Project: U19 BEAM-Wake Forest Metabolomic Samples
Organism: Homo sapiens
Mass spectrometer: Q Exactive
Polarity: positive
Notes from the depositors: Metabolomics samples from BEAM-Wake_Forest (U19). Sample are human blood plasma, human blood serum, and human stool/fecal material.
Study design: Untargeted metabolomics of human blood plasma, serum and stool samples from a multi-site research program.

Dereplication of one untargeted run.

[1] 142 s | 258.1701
{60.081, 11} C3H10N+ loss of C10H14O4, {69.070, 3}, {85.029, 100} C4H5O2+ loss of C9H19NO2, {86.032, 4}, {97.065, 3}, {144.102, 2}, {199.097, 10} C10H15O4+ loss of C3H9N, {258.170, 34} C13H24NO4+ precursor
Call: acylcarnitine; CAR 6:1; C13H23NO4; [M+H]+.

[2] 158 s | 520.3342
{87.044, 8} C4H7O2+, {89.060, 100} C4H9O2+ (piece *CCOCCO), {91.889, 4}, {102.055, 5}, {125.030, 5}, {133.086, 69} C6H13O3+ (piece *CCOCCOCCO), {134.090, 5}, {177.112, 17} C8H17O4+ (piece *CCOCCOCCOCCO), {270.028, 5}, {406.246, 5}
Call: undecaethylene glycol, OCCOCCOCCOCCOCCOCCOCCOCCOCCOCCOCCO; C22H46O12, [M+NH4]+. No standard was run. Likely class: Organooxygen compounds.
Chance of each structure for C22H46O12 [M+NH4]+: 0.93 undecaethylene glycol, OCCOCCOCCOCCOCCOCCOCCOCCOCCOCCOCCO; 0.07 not listed

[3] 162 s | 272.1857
{60.081, 8} C3H10N+, {83.086, 7} C6H11+ loss of C8H15NO4, {85.029, 100} C4H5O2+ loss of C10H21NO2, {93.070, 6} C7H9+ loss of C7H17NO4, {111.044, 7} C6H7O2+ loss of C8H19NO2, {111.081, 10} C7H11O+ loss of C7H15NO3, {126.128, 6} C8H16N+ loss of C6H10O4, {167.106, 6} C10H15O2+ loss of C4H11NO2, {213.113, 24} C11H17O4+ loss of C3H9N, {272.186, 47} C14H26NO4+ precursor
Call: [M+H]+ of CAR 7:1, C14H25NO4 (rule-based lipid annotation).

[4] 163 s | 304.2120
{60.081, 11} C3H10N+, {85.029, 100} C4H5O2+, {86.032, 5}, {97.101, 3}, {103.039, 4} C4H7O3+, {125.096, 7} C8H13O+ loss of C7H17NO4, {144.102, 3}, {145.050, 8} C6H9O4+ loss of C9H21NO, {227.128, 4}, {304.212, 44} C15H30NO5+ precursor
Call: acylcarnitine; CAR 8:0;O; C15H29NO5; [M+H]+.

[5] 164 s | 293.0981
{74.060, 2} C3H8NO+, {86.060, 6} C4H8NO+, {88.039, 4} C3H6NO2+, {102.055, 3} C4H8NO2+ loss of C6H9NO6, {114.055, 6} C5H8NO2+ loss of C5H9NO6, {132.066, 64} C5H10NO3+ loss of C5H7NO5, {133.069, 4}, {160.061, 100} C6H10NO4+ (piece *CCN(CC(=O)O)CC(=O)O), {161.064, 6}, {293.098, 10} C10H17N2O8+ precursor
Call: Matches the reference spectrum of EDTA. Formula C10H16N2O8, ion [M+H]+, structure O=C(O)CN(CCN(CC(=O)O)CC(=O)O)CC(=O)O. Compound class: Organic acids and derivatives > Carboxylic acids and derivatives.

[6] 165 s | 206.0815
{118.065, 82} C8H8N+ (piece *c1c[nH]c2ccccc12), {130.050, 18}, {130.065, 58} C9H8N+ indolylmethyl (quinolinium), {132.081, 17} C9H10N+ (piece *Cc1c[nH]c2ccccc12), {144.081, 14} C10H10N+ loss of CH2O3, {146.060, 72} C9H8NO+ loss of C2H4O2, {160.076, 100} C10H10NO+ loss of CH2O2, {170.060, 41} C11H8NO+ loss of 2 H2O, {188.071, 86} C11H10NO2+ loss of H2O, {206.081, 55} C11H12NO3+ precursor
Call: C11H11NO3, seen as [M+H]+. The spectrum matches Indolelactic acid, O=C(O)C(O)Cc1c[nH]c2ccccc12 (MSI level 2). (Indoles and derivatives)

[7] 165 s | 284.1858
{60.081, 10} C3H10N+, {81.070, 2}, {85.029, 100} C4H5O2+ loss of C11H21NO2, {86.032, 4}, {95.086, 14} C7H11+ loss of C8H15NO4, {123.081, 9} C8H11O+ loss of C7H15NO3, {141.091, 2}, {144.102, 3}, {225.112, 12} C12H17O4+ loss of C3H9N, {284.186, 36} C15H26NO4+ precursor
Call: [M+H]+ of CAR 8:2, C15H25NO4 (rule-based lipid annotation).

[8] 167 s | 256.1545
{145.101, 8} C11H13+ loss of C2H9NO4, {157.101, 48} C12H13+ loss of CH9NO4, {158.104, 6}, {167.086, 6} C13H11+ loss of H11NO4, {175.112, 37} C12H15O+ loss of CH7NO3, {176.115, 5}, {203.107, 100} C13H15O2+ loss of 2 H2O + NH3, {204.110, 14}, {239.064, 6}, {256.154, 14} C13H22NO4+ precursor
Call: Likely formula C13H18O4 ([M+NH4]+, ion C13H22NO4+).

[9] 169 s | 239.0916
{147.081, 3}, {165.055, 5} C9H9O3+ loss of C3H6O2, {175.076, 3}, {177.091, 2}, {179.070, 100} C10H11O3+ loss of C2H4O2, {180.074, 12}, {193.086, 99} C11H13O3+ loss of CH2O2, {194.090, 14}, {221.081, 13} C12H13O4+ loss of H2O, {239.091, 32} C12H15O5+ precursor
Call: Likely formula C12H14O5 ([M+H]+, ion C12H15O5+).
Chance of each structure for C12H14O5 [M+H]+: 0.40 3-carboxy-4-methyl-5-propylene-2-furanpropanoic acid, CC=Cc1oc(CCC(=O)O)c(C(=O)O)c1C; 0.05 3,4-dimethyl-5-carboxyethyl-2-furanacrylic acid, Cc1c(C=CC(=O)O)oc(CCC(=O)O)c1C; 0.55 not listed

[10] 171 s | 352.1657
{120.081, 100} C8H10N+ phenylalanine immonium, {121.084, 6}, {146.060, 5} C9H8NO+, {159.092, 3} C10H11N2+ tryptophan immonium, {175.087, 6} C10H11N2O+ loss of C10H11NO2, {188.071, 58} C11H10NO2+ (piece *C(Cc1c[nH]c2ccccc12)C(=O)O), {189.074, 9}, {205.097, 37} C11H13N2O2+ (piece *NC(Cc1c[nH]c2ccccc12)C(=O)O), {206.101, 2}, {352.165, 7} C20H22N3O3+ precursor
Call: C20H21N3O3, seen as [M+H]+. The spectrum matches H-phe-trp-oh, C(=O)(O)C(Cc1c[nH]c2ccccc12)NC(=O)C(N)Cc1ccccc1 (MSI level 2). (Organic acids and derivatives / Carboxylic acids and derivatives)

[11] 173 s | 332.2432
{60.081, 13} C3H10N+, {85.029, 100} C4H5O2+, {86.032, 3}, {91.889, 5}, {135.117, 6} C10H15+ loss of C7H19NO5, {144.102, 3}, {153.127, 6} C10H17O+ loss of C7H17NO4, {218.970, 3}, {255.159, 17} C14H23O4+ loss of C3H11NO, {332.243, 48} C17H34NO5+ precursor
Call: Level 3: CAR 10:0;O | C17H33NO5 | [M+H]+. The places of the oxygens and of any double bond are not determined.

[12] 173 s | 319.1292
{226.073, 13} C13H10N2O2+•, {229.097, 27} C13H13N2O2+ loss of C3H6O3, {241.097, 92} C14H13N2O2+ loss of C2H6O3, {255.113, 13} C15H15N2O2+ loss of CH2O2 + H2O, {256.097, 53} C15H14NO3+ loss of CH5NO2, {257.100, 12}, {283.108, 100} C16H15N2O3+ loss of 2 H2O, {284.111, 18}, {301.119, 30} C16H17N2O4+ loss of H2O, {302.103, 29} C16H16NO5+ loss of NH3
Call: Likely formula C16H18N2O5 ([M+H]+, ion C16H19N2O5+).
Chance of each structure for C16H18N2O5 [M+H]+: 0.19 C=CC1=C(C)C(=O)NC1(O)C=C1NC(=O)C(CCC(=O)O)=C1C; 0.08 C=CC1=C(C)C(=O)NC1=CC1(O)NC(=O)C(CCC(=O)O)=C1C; 0.06 C=CC1=C(C)C(O)(C=C2NC(=O)C(CCC(=O)O)=C2C)NC1=O; 0.67 not listed

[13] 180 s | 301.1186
{74.097, 14}, {112.100, 16}, {227.118, 11} C14H15N2O+ loss of C2H2O3, {240.089, 9}, {241.097, 12} C14H13N2O2+ loss of C2H4O2, {255.113, 100} C15H15N2O2+ loss of CH2O2, {256.097, 45} C15H14NO3+ loss of CH3NO, {256.116, 13}, {283.108, 17} C16H15N2O3+ loss of H2O, {301.118, 9} C16H17N2O4+ precursor
Call: Likely formula C16H16N2O4 ([M+H]+, ion C16H17N2O4+).
Chance of each structure for C16H16N2O4 [M+H]+: 0.07 CCc1cc(=O)n(C)c2c1C(=O)C1=C(NC(O)C=C1C)C2=O; 0.04 CCN1C2=C(C(=O)c3c(C)cc(=O)[nH]c3C2=O)C(C)=CC1O; 0.89 not listed

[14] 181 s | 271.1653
{55.055, 11} C4H7+, {83.061, 12} C4H7N2+ loss of C9H16O4, {84.045, 29} C4H6NO+ loss of C9H17NO3, {97.101, 15} C7H13+ loss of C6H10N2O4, {101.071, 18} C4H9N2O+ loss of C9H14O3, {125.096, 24} C8H13O+ loss of C5H10N2O3, {129.066, 30} C5H9N2O2+ loss of C8H14O2, {130.050, 100} C5H8NO3+ loss of C8H15NO, {142.123, 10} C8H16NO+ loss of C5H7NO3, {147.077, 35} C5H11N2O3+ loss of C8H12O
Call: Likely formula C13H22N2O4 ([M+H]+, ion C13H23N2O4+). Likely class: Carboxylic acids and derivatives.

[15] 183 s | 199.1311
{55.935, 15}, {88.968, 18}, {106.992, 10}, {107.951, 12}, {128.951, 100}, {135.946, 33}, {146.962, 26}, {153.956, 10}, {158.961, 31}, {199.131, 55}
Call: Unknown.

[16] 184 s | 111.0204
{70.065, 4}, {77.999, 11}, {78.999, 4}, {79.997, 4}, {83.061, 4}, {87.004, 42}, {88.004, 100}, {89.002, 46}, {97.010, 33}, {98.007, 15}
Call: Unassigned.

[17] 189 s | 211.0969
{71.050, 2}, {88.076, 2}, {95.049, 2}, {97.065, 2}, {105.034, 54} C7H5O+ loss of C4H10O3, {106.037, 4}, {107.086, 3}, {130.123, 2}, {149.060, 100} C9H9O2+ loss of C2H6O2, {150.063, 10}
Call: Likely formula C11H14O4 ([M+H]+, ion C11H15O4+). Likely class: Benzene and substituted derivatives.
Chance of each structure for C11H14O4 [M+H]+: 0.60 2-(2-Hydroxyethoxy)ethyl benzoate, O=C(OCCOCCO)c1ccccc1; 0.40 not listed

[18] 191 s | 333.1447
{191.082, 4} C10H11N2O2+ loss of C7H10O3, {227.082, 5} C13H11N2O2+ loss of C4H10O3, {227.118, 9} C14H15N2O+ loss of C3H6O4, {241.096, 5}, {255.113, 100} C15H15N2O2+ loss of C2H6O3, {256.116, 15}, {266.082, 5} C16H12NO3+ loss of CH9NO2, {283.108, 9} C16H15N2O3+ loss of CH6O2, {301.118, 53} C16H17N2O4+ loss of CH4O, {302.122, 7}
Call: Likely formula C17H20N2O5 ([M+H]+, ion C17H21N2O5+).

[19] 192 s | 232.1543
{79.054, 6} C6H7+ loss of C5H15NO4, {95.086, 15} C7H11+ loss of C4H11NO4, {97.065, 100} C6H9O+ loss of C5H13NO3, {98.068, 7}, {99.044, 29} C5H7O2+ loss of C6H15NO2, {101.060, 11} C5H9O2+ loss of C6H13NO2, {123.081, 15} C8H11O+ loss of C3H11NO3, {137.096, 8} C9H13O+ loss of C2H9NO3, {164.920, 8}, {208.956, 7}
Call: Likely formula C11H18O4 ([M+NH4]+, ion C11H22NO4+).

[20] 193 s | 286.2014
{60.081, 13} C3H10N+, {85.029, 100} C4H5O2+, {86.032, 6}, {97.101, 3}, {116.951, 3}, {125.096, 4} C8H13O+ loss of C7H15NO3, {144.102, 2}, {171.993, 2}, {227.128, 10} C12H19O4+ loss of C3H9N, {286.201, 39} C15H28NO4+ precursor
Call: Ion formula C15H28NO4+; adduct and structure open. Likely class: Fatty Acyls.

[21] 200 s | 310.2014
{60.081, 7} C3H10N+, {85.028, 100} C4H5O2+, {92.049, 10} C6H6N+, {108.044, 22} C6H6NO+, {121.101, 8} C9H13+ loss of C8H15NO4, {156.011, 39}, {156.077, 47}, {218.023, 6}, {245.103, 10}, {310.201, 27} C17H28NO4+ precursor
Call: Level 3: CAR 10:3 | C17H27NO4 | [M+H]+.

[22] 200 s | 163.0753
{91.054, 24} C7H7+ loss of C3H4O2, {92.058, 2}, {107.049, 100} C7H7O+ loss of C3H4O, {108.053, 8}, {117.070, 22} C9H9+ loss of CH2O2, {118.078, 5}, {119.086, 22} C9H11+ loss of CO2, {120.089, 2}, {135.081, 6} C9H11O+ loss of CO, {163.075, 19} C10H11O2+ precursor
Call: Ion formula C10H11O2+; adduct and structure open. Possibly formed in the source.

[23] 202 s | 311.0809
{85.029, 5}, {92.049, 19} C6H6N+, {108.044, 34} C6H6NO+, {155.069, 5}, {156.012, 63} C6H6NO2S+ loss of C6H9N3O2, {156.077, 72} C6H10N3O2+ loss of C6H5NO2S, {157.080, 6}, {218.023, 11} C6H8N3O4S+ loss of C6H7N, {245.103, 18} C12H13N4O2+ loss of H2O2S, {311.081, 100} C12H15N4O4S+ precursor
Call: [M+H]+, C12H14N4O4S, COc1cc(NS(=O)(=O)c2ccc(N)cc2)nc(OC)n1, Sulfadimethoxine [level 2] The isomer Sulfadoxine (COc1ncnc(NS(=O)(=O)c2ccc(N)cc2)c1OC) fits about as well. Compound class: Benzene and substituted derivatives.

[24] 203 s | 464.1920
{84.081, 3}, {86.097, 3}, {112.076, 5} C6H10NO+, {137.060, 16} C8H9O2+, {175.076, 3}, {203.071, 85} C12H11O3+, {204.074, 11}, {288.159, 100} C17H22NO3+ loss of C6H8O6, {289.163, 18}, {464.192, 6} C23H30NO9+ precursor
Call: Likely formula C23H29NO9 ([M+H]+, ion C23H30NO9+). Likely class: Organooxygen compounds.
Chance of each structure for C23H29NO9 [M+H]+: 0.21 COc1cc(C=CC=CC(=O)N2CCCCC2)ccc1OC1OC(C(=O)O)C(O)C(O)C1O (in silico); 0.03 COc1ccc(C=CC=CC(=O)N2CCCCC2)cc1OC1OC(C(=O)O)C(O)C(O)C1O (in silico); 0.76 not listed

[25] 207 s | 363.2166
{97.065, 27} C6H9O+, {109.065, 13} C7H9O+, {121.065, 100} C8H9O+, {123.081, 15} C8H11O+, {145.101, 12} C11H13+, {267.175, 18} C19H23O+ loss of C2H8O4, {269.191, 12} C19H25O+ loss of C2H6O4, {309.185, 23} C21H25O2+ loss of 3 H2O, {327.195, 28} C21H27O3+ loss of 2 H2O, {363.217, 89} C21H31O5+ precursor
Call: [M+H]+ of Hydrocortisone (C21H30O5); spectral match. C1(O)CC2(C)C(CCC2(O)C(=O)CO)C2CCC3=CC(=O)CCC3(C)C12. Belongs to Lipids and lipid-like molecules > Steroids and steroid derivatives.

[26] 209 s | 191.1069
{91.054, 5} C7H7+ loss of C5H8O2, {107.049, 15} C7H7O+ loss of C5H8O, {117.070, 50} C9H9+ loss of C3H6O2, {118.073, 5}, {119.086, 4} C9H11+ loss of C3H4O2, {145.101, 100} C11H13+ loss of CH2O2, {146.105, 13}, {163.075, 39} C10H11O2+ loss of C2H4, {164.079, 5}, {191.107, 38} C12H15O2+ precursor
Call: Ion formula C12H15O2+; adduct and structure open. Possibly formed in the source.

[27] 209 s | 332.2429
{60.081, 13} C3H10N+, {85.028, 100} C4H5O2+, {103.039, 4} C4H7O3+, {145.050, 8} C6H9O4+ loss of C11H25NO, {153.127, 5} C10H17O+ loss of C7H17NO4, {239.021, 7}, {249.042, 4}, {263.036, 7}, {293.032, 6}, {332.243, 53} C17H34NO5+ precursor
Call: [M+H]+ of CAR 10:0;O, C17H33NO5 (rule-based lipid annotation).

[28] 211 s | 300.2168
{74.097, 12} C4H12N+, {85.029, 64} C4H5O2+, {99.044, 33} C5H7O2+, {153.029, 24}, {179.987, 51}, {197.998, 19}, {232.986, 100}, {241.144, 13} C13H21O4+ loss of C3H9N, {255.112, 20}, {300.217, 28} C16H30NO4+ precursor
Call: Lipid: CAR 9:1 (C16H29NO4, [M+H]+).

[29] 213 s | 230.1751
{109.101, 9} C8H13+ loss of C4H11NO3, {119.086, 10} C9H11+ loss of C3H13NO3, {121.101, 35} C9H13+ loss of C3H11NO3, {137.096, 42} C9H13O+ loss of C3H11NO2, {149.133, 28} C11H17+ loss of CH7NO3, {177.128, 39} C12H17O+ loss of 2 H2O + NH3, {195.138, 100} C12H19O2+ loss of H2O + NH3, {196.142, 15}, {212.165, 16} C12H22NO2+ loss of H2O, {213.149, 11} C12H21O3+ loss of NH3
Call: Likely formula C12H20O3 ([M+NH4]+, ion C12H24NO3+). Likely class: Lactones.

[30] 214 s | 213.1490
{83.086, 38} C6H11+ loss of C6H10O3, {95.086, 89} C7H11+ loss of C5H10O3, {97.065, 36} C6H9O+ loss of C6H12O2, {109.101, 59} C8H13+ loss of C4H8O3, {121.101, 78} C9H13+ loss of C3H8O3, {123.081, 64} C8H11O+ loss of C4H10O2, {137.096, 100} C9H13O+ loss of C3H8O2, {149.133, 33} C11H17+ loss of CH2O2 + H2O, {177.128, 45} C12H17O+ loss of 2 H2O, {195.138, 47} C12H19O2+ loss of H2O
Call: Likely formula C12H20O3 ([M+H]+, ion C12H21O3+).
